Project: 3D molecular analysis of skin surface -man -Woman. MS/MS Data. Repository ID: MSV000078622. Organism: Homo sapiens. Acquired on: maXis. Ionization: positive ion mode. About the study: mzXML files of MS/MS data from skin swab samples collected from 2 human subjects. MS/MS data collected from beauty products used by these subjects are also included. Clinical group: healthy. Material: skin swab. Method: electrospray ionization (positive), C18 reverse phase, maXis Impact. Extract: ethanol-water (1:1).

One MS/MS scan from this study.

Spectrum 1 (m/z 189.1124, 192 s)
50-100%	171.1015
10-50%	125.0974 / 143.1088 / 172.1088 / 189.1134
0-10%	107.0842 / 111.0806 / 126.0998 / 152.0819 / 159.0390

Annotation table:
1 (189.1124): Composition C9H17O4+; not identified further.
Peak formulas, by exact mass: 107.0842 C8H11+ (CH6O4 lost); 111.0806 C7H11O+ (C2H6O3 lost); 125.0974 C8H13O+ (CH2O2 + H2O lost); 171.1015 C9H15O3+ (H2O lost); 189.1134 precursor
Possible structures for C9H16O4 [M+H]+ (probability): Azelaic acid, O=C(O)CCCCCCCC(=O)O: 32%; something else: 68%
